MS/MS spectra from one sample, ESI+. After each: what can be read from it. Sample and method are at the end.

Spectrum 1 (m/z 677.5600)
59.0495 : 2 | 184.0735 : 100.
Level 3: SM 32:0;O2 | C37H77N2O6P | [M+H]+.
Assigned peaks: m/z 184.0735 C5H15NO4P+

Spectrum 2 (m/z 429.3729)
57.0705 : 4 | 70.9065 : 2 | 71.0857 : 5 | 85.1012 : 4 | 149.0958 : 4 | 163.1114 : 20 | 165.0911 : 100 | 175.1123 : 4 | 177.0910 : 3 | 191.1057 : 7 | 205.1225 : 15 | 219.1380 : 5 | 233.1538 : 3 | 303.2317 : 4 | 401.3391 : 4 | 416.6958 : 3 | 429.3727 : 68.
Composition C29H49O2+; not identified further. Class: Prenol lipids. Confidence 0.99.
Assigned peaks: m/z 71.0857 C5H11+; m/z 163.1114 C11H15O+; m/z 165.0911 C10H13O2+; m/z 205.1225 C13H17O2+; m/z 219.1380 C14H19O2+; m/z 429.3727 C29H49O2+ precursor

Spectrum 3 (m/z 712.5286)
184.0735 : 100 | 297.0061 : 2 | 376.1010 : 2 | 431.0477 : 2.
[M+H]+ of PC O-32:4, C40H74NO7P (rule-based lipid annotation).
Assigned peaks: m/z 184.0735 C5H15NO4P+

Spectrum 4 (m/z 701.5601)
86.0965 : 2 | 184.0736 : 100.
[M+H]+ of SM 34:2;O2, C39H77N2O6P. Confidence 1.00.
Assigned peaks: m/z 184.0736 C5H15NO4P+

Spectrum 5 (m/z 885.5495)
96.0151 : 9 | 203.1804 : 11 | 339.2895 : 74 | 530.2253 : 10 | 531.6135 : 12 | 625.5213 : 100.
C47H82O13P+; most likely C47H81O13P as [M+H]+. No structure assigned. Class: Glycerophospholipids. Confidence 0.96.
Assigned peaks: m/z 203.1804 C15H23+; m/z 339.2895 C21H39O3+; m/z 625.5213 C41H69O4+

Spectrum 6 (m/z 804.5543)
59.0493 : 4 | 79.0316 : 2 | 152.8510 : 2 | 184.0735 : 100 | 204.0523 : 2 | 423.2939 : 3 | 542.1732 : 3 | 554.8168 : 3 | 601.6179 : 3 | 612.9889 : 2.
Lipid: PC 38:7 (C46H78NO8P, [M+H]+).
Assigned peaks: m/z 184.0735 C5H15NO4P+

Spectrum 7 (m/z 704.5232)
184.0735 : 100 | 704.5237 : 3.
C38H75NO8P+; most likely C38H74NO8P as [M+H]+. No structure assigned. Confidence 1.00.
Assigned peaks: m/z 184.0735 C5H15NO4P+; m/z 704.5237 C38H75NO8P+ precursor

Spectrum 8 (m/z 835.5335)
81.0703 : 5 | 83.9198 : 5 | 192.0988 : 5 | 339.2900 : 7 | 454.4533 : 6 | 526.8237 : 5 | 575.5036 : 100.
C43H80O13P+; most likely C43H79O13P as [M+H]+. No structure assigned. Class: Glycerophospholipids. Confidence 0.97.
Assigned peaks: m/z 81.0703 C6H9+; m/z 339.2900 C21H39O3+; m/z 575.5036 C37H67O4+

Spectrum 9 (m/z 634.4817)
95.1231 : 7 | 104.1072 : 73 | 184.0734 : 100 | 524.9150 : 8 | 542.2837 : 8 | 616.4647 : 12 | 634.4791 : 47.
C34H69NO7P+; most likely C34H68NO7P as [M+H]+. No structure assigned. Class: Glycerophospholipids. Confidence 0.99.
Assigned peaks: m/z 104.1072 C5H14NO+; m/z 184.0734 C5H15NO4P+; m/z 634.4791 C34H69NO7P+ precursor

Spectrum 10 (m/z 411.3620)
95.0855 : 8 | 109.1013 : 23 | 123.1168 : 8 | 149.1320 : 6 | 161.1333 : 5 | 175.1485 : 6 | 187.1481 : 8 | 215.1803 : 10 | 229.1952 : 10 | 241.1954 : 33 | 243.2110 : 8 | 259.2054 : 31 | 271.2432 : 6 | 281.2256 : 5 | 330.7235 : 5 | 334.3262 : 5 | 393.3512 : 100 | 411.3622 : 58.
Composition C29H47O+; not identified further. Confidence 0.97.
Assigned peaks: m/z 95.0855 C7H11+; m/z 109.1013 C8H13+; m/z 123.1168 C9H15+; m/z 149.1320 C11H17+; m/z 161.1333 C12H17+; m/z 175.1485 C13H19+; m/z 187.1481 C14H19+; m/z 215.1803 C16H23+; m/z 229.1952 C17H25+; m/z 241.1954 C18H25+; m/z 243.2110 C18H27+; m/z 259.2054 C18H27O+; m/z 271.2432 C20H31+; m/z 281.2256 C21H29+; m/z 393.3512 C29H45+ loss of H2O; m/z 411.3622 C29H47O+ precursor

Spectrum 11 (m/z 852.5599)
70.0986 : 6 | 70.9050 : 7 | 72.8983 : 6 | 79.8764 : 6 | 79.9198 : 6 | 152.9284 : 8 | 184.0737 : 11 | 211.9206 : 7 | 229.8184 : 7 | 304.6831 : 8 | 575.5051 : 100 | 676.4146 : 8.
phosphatidylinositol; PI 34:2; C43H79O13P; [M+NH4]+.
Assigned peaks: m/z 575.5051 C37H67O4+

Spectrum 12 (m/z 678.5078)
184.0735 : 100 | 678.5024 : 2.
C36H73NO8P+; most likely C36H72NO8P as [M+H]+. No structure assigned. Confidence 0.98.
Assigned peaks: m/z 184.0735 C5H15NO4P+; m/z 678.5024 C36H73NO8P+ precursor

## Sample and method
Organism: Homo sapiens
Instrument: Thermo Q Exactive Orbitrap
Study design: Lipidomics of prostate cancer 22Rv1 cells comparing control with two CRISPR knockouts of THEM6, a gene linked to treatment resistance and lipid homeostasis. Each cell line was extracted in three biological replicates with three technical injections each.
Strain: 22Rv1
Material: prostate cancer cells
Extract: butanol-methanol 1:1
Genotype: THEM6 knockout 2 (CRISPR)
Sample: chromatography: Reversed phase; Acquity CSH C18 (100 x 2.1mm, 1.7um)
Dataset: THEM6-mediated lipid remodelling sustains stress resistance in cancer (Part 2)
